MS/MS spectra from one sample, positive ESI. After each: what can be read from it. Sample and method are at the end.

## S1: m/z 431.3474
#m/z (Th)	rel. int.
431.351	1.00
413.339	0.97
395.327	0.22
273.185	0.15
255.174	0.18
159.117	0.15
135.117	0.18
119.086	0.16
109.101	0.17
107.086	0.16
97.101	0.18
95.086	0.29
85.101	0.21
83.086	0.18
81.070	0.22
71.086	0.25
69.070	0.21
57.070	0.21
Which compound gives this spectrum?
C23H47N2O5+ fits the precursor and fragments; [M+H]+ of C23H46N2O5. Structure not assigned. Observed at 6.0 min.
Peak formulas, by exact mass: 57.070 C4H9+; 69.070 C5H9+; 71.086 C5H11+; 81.070 C6H9+; 83.086 C6H11+; 85.101 C6H13+; 95.086 C7H11+; 97.101 C7H13+; 107.086 C8H11+; 109.101 C8H13+; 119.086 C9H11+; 135.117 C10H15+; 159.117 C12H15+; 395.327 C23H43N2O3+ (loss of 2 H2O); 413.339 C23H45N2O4+ (loss of H2O); 431.351 C23H47N2O5+ (precursor)

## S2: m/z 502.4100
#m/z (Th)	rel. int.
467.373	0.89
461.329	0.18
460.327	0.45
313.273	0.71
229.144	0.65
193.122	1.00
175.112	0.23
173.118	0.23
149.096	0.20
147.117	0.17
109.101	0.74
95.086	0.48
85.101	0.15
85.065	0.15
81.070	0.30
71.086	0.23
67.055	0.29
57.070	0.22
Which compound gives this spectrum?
Ion C28H56NO6+, likely [M+NH4]+ of C28H52O6; structure open. Confidence 0.99. Observed at 5.9 min.
Peak formulas, by exact mass: 57.070 C4H9+; 67.055 C5H7+; 71.086 C5H11+; 81.070 C6H9+; 85.065 C5H9O+; 85.101 C6H13+; 95.086 C7H11+; 109.101 C8H13+; 147.117 C11H15+; 149.096 C10H13O+; 173.118 C9H17O3+; 175.112 C12H15O+; 193.122 C12H17O2+; 229.144 C12H21O4+; 313.273 C19H37O3+ (loss of C9H19NO3); 467.373 C28H51O5+ (loss of H2O + NH3)

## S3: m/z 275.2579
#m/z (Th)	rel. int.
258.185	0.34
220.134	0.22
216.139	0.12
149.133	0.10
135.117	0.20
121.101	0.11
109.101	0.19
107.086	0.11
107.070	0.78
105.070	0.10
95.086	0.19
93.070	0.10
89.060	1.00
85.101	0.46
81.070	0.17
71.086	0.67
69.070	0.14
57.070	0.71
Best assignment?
Ion C16H35O3+, likely [M+H]+ of C16H34O3; structure open. Confidence 0.98. Observed at 5.5 min.
Candidates for C16H34O3 [M+H]+, with the chance of each: 2-(2-dodecoxyethoxy)ethanol, CCCCCCCCCCCCOCCOCCO: 33%; 3-dodecoxy-2-methoxypropan-1-ol, CCCCCCCCCCCCOCC(CO)OC: 4%; other: 63%
Peak formulas, by exact mass: 57.070 C4H9+; 69.070 C5H9+; 71.086 C5H11+; 81.070 C6H9+ (loss of C10H26O3); 85.101 C6H13+ (loss of C10H22O3); 93.070 C7H9+ (loss of C9H26O3); 95.086 C7H11+ (loss of C9H24O3); 107.070 C4H11O3+ (loss of C12H24); 107.086 C8H11+ (loss of C8H24O3); 109.101 C8H13+ (loss of C8H22O3); 135.117 C10H15+ (loss of C6H20O3); 149.133 C11H17+ (loss of C5H18O3)

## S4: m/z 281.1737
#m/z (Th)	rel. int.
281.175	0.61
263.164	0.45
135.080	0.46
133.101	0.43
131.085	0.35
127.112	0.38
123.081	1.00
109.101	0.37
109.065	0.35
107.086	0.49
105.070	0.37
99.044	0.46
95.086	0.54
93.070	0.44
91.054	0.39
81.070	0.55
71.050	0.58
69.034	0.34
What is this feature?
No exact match. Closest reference: Jasmonic acid, CCC=CCC1C(=O)CCC1CC(=O)O ([M+H]+ 211.1329), shifted by +70.0419 (+C4H6O). So [M+H]+ of C16H24O4. Treat the relationship as a lead only. Observed at 3.7 min.
Peak formulas, by exact mass: 69.034 C4H5O+; 71.050 C4H7O+; 81.070 C6H9+; 91.054 C7H7+ (loss of C9H18O4); 93.070 C7H9+ (loss of C9H16O4); 95.086 C7H11+ (loss of C9H14O4); 99.044 C5H7O2+ (loss of C11H18O2); 105.070 C8H9+ (loss of C8H16O4); 107.086 C8H11+ (loss of C8H14O4); 109.065 C7H9O+ (loss of C9H16O3); 109.101 C8H13+ (loss of C8H12O4); 127.112 C8H15O+ (loss of C8H10O3); 131.085 C10H11+ (loss of C6H14O4); 135.080 C9H11O+ (loss of C7H14O3); 281.175 C16H25O4+ (precursor)

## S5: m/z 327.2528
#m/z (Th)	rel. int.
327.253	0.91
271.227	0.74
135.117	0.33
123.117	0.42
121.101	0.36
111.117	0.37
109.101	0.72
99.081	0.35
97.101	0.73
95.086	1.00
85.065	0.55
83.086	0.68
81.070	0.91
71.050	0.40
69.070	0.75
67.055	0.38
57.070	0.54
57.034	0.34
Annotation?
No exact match. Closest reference: MG 18:1 ([M+H]+ 357.2999), shifted by -30.0470 (-C2H6). That gives C19H34O4 ([M+H]+). The link is tentative. Observed at 5.0 min.
Peak formulas, by exact mass: 57.034 C3H5O+; 57.070 C4H9+; 67.055 C5H7+; 69.070 C5H9+; 71.050 C4H7O+; 81.070 C6H9+; 83.086 C6H11+; 85.065 C5H9O+; 95.086 C7H11+; 97.101 C7H13+; 99.081 C6H11O+; 109.101 C8H13+; 111.117 C8H15+; 123.117 C9H15+; 135.117 C10H15+ (loss of C9H20O4); 327.253 C19H35O4+ (precursor)

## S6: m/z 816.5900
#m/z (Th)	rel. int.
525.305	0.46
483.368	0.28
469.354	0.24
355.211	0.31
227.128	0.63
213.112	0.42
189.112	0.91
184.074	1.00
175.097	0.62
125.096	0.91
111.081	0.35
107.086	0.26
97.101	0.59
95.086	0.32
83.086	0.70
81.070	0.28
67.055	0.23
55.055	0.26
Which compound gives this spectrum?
Level 3: PC O-40:8 | C48H82NO7P | [M+H]+. Observed at 6.1 min.
Peak formulas, by exact mass: 55.055 C4H7+; 67.055 C5H7+; 81.070 C6H9+; 83.086 C6H11+; 95.086 C7H11+; 97.101 C7H13+; 107.086 C8H11+; 111.081 C7H11O+; 175.097 C8H15O4+; 184.074 C5H15NO4P+; 189.112 C9H17O4+; 213.112 C11H17O4+; 227.128 C12H19O4+

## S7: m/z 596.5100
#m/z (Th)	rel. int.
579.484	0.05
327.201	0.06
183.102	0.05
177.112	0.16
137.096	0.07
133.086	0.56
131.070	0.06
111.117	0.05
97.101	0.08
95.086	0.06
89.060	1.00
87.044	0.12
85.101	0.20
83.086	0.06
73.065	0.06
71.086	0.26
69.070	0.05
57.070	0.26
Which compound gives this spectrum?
Ion C32H70NO8+, likely [M+NH4]+ of C32H66O8; structure open. Confidence 0.97. Observed at 6.2 min.
Candidates for C32H66O8 [M+NH4]+, with the chance of each: CCCCCCCCCCCCCCCCCCOCCOCCOCCOCCOCCOCCOCCO: 51%; other: 49%
Peak formulas, by exact mass: 57.070 C4H9+; 69.070 C5H9+; 71.086 C5H11+; 73.065 C4H9O+; 83.086 C6H11+; 85.101 C6H13+; 87.044 C4H7O2+; 95.086 C7H11+; 97.101 C7H13+; 111.117 C8H15+; 131.070 C6H11O3+; 137.096 C9H13O+; 183.102 C10H15O3+; 327.201 C14H31O8+; 579.484 C32H67O8+ (loss of NH3)

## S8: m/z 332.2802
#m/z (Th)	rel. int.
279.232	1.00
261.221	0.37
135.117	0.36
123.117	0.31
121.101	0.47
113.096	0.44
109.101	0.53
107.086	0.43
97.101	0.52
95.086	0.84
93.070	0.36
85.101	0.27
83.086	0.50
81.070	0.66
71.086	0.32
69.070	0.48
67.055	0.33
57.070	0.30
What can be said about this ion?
Ion C18H38NO4+, likely [M+NH4]+ of C18H34O4; structure open. Confidence 0.94. Observed at 4.9 min.
Peak formulas, by exact mass: 57.070 C4H9+; 67.055 C5H7+; 69.070 C5H9+; 71.086 C5H11+; 81.070 C6H9+; 83.086 C6H11+; 85.101 C6H13+; 93.070 C7H9+; 95.086 C7H11+; 97.101 C7H13+; 107.086 C8H11+; 109.101 C8H13+; 113.096 C7H13O+; 123.117 C9H15+; 135.117 C10H15+ (loss of C8H23NO4); 261.221 C18H29O+ (loss of H9NO3); 279.232 C18H31O2+ (loss of 2 H2O + NH3)

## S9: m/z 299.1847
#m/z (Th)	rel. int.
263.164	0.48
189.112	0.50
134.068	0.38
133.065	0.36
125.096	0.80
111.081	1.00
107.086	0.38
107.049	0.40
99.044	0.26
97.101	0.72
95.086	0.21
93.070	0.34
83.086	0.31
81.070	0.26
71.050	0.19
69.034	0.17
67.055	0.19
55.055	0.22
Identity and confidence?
Composition C16H27O5+; not identified further. Confidence 0.98. Observed at 3.4 min.
Peak formulas, by exact mass: 55.055 C4H7+; 67.055 C5H7+; 69.034 C4H5O+; 71.050 C4H7O+; 81.070 C6H9+; 83.086 C6H11+; 93.070 C7H9+; 95.086 C7H11+; 97.101 C7H13+; 99.044 C5H7O2+; 107.049 C7H7O+ (loss of C9H20O4); 107.086 C8H11+ (loss of C8H16O5); 111.081 C7H11O+ (loss of C9H16O4); 133.065 C9H9O+ (loss of C7H18O4); 189.112 C9H17O4+ (loss of C7H10O); 263.164 C16H23O3+ (loss of 2 H2O)

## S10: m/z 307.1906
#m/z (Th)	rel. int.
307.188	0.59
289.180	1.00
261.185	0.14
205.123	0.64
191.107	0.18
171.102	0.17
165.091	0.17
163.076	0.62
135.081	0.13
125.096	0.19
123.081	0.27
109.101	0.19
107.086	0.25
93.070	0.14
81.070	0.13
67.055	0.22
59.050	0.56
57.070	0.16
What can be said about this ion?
No annotation. Observed at 4.4 min.

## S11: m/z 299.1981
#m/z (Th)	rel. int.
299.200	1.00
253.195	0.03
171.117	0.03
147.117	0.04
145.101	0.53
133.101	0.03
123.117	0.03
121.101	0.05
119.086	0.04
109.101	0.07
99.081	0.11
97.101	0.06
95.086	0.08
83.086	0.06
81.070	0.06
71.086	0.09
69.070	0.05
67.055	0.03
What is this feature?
Composition C18H28NaO2+; not identified further. Another ion of the same compound would help confirm this. Confidence 0.92. Observed at 4.6 min.
Peak formulas, by exact mass: 67.055 C5H7+; 69.070 C5H9+; 71.086 C5H11+; 81.070 C6H9+; 83.086 C6H11+; 95.086 C7H11+; 97.101 C7H13+; 99.081 C6H11O+; 109.101 C8H13+ (loss of C10H15NaO2); 119.086 C9H11+ (loss of C9H17NaO2); 123.117 C9H15+ (loss of C9H13NaO2); 145.101 C11H13+ (loss of C7H15NaO2); 147.117 C11H15+ (loss of C7H13NaO2); 171.117 C13H15+ (loss of C5H13NaO2); 299.200 C18H28NaO2+ (precursor)

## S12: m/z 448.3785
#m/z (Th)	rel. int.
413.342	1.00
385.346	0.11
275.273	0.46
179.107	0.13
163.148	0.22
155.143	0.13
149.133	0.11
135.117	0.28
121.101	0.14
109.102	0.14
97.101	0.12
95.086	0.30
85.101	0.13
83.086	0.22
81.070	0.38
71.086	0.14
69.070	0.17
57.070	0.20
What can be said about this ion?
Tentative composition C28H50NO3+. Confidence 0.77. Observed at 5.9 min.
Peak formulas, by exact mass: 57.070 C4H9+; 69.070 C5H9+; 71.086 C5H11+; 81.070 C6H9+; 83.086 C6H11+; 85.101 C6H13+; 95.086 C7H11+; 97.101 C7H13+; 109.102 C8H13+; 135.117 C10H15+; 149.133 C11H17+; 155.143 C10H19O+; 163.148 C12H19+; 179.107 C11H15O2+; 275.273 C20H35+ (loss of C8H15NO3); 385.346 C27H45O+ (loss of CH5NO2); 413.342 C28H45O2+ (loss of H2O + NH3)

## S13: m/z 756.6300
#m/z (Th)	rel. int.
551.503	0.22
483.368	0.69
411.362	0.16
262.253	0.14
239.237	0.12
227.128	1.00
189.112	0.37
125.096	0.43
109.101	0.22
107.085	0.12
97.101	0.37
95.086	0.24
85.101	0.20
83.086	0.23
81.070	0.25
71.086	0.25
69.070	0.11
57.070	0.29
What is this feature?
Ion C44H86NO8+, likely [M+NH4]+ of C44H82O8; structure open. Confidence 0.98. Observed at 7.1 min.
Candidates for C44H82O8 [M+NH4]+, with the chance of each: CCCCCCCCCCCCCCCC(=O)OCC(COC(=O)CCCCCCCCCCCCCCC)OC(=O)CC(C)CCC(C)C(=O)O: 5%; other: 95%
Peak formulas, by exact mass: 57.070 C4H9+; 69.070 C5H9+; 71.086 C5H11+; 81.070 C6H9+; 83.086 C6H11+; 85.101 C6H13+; 95.086 C7H11+; 97.101 C7H13+; 107.085 C8H11+; 109.101 C8H13+; 189.112 C9H17O4+; 227.128 C12H19O4+; 239.237 C16H31O+; 262.253 C18H32N+; 411.362 C29H47O+; 483.368 C28H51O6+; 551.503 C35H67O4+

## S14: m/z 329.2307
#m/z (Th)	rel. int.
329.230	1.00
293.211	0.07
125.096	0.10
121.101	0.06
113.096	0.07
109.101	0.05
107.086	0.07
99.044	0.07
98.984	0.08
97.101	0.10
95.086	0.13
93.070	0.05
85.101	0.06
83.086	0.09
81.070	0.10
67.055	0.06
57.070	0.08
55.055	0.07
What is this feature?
Ion C16H34NaO5+, likely [M+Na]+ of C16H34O5; structure open. Another ion of the same compound would help confirm this. Confidence 0.92. Observed at 4.7 min.
Peak formulas, by exact mass: 55.055 C4H7+; 57.070 C4H9+; 67.055 C5H7+; 81.070 C6H9+; 83.086 C6H11+; 85.101 C6H13+; 93.070 C7H9+; 95.086 C7H11+; 97.101 C7H13+; 99.044 C5H7O2+; 107.086 C8H11+; 109.101 C8H13+; 113.096 C7H13O+; 329.230 C16H34NaO5+ (precursor)

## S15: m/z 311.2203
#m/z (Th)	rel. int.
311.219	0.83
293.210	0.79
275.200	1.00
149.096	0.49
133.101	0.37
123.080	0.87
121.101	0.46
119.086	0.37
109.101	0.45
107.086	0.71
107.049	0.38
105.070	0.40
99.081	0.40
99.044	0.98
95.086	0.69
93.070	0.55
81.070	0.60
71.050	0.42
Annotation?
Level 3: C18H32O5 | [M+H-H2O]+ | FA 18:2;O3 or isomer. Observed at 4.5 min.
Peak formulas, by exact mass: 81.070 C6H9+; 93.070 C7H9+; 95.086 C7H11+; 105.070 C8H9+; 107.086 C8H11+; 109.101 C8H13+; 119.086 C9H11+ (loss of C9H20O4); 149.096 C10H13O+ (loss of C8H18O3); 275.200 C18H27O2+ (loss of 2 H2O); 293.210 C18H29O3+ (loss of H2O); 311.219 C18H31O4+ (precursor)

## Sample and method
Species: Homo sapiens
MS platform: Q Exactive
Run details: extract: ethanol-water (9:1); clinical group: healthy; material: oral cavity; method: C18 positive ESI, Q Exactive
Data set: Amerindians UrbanizationGradient
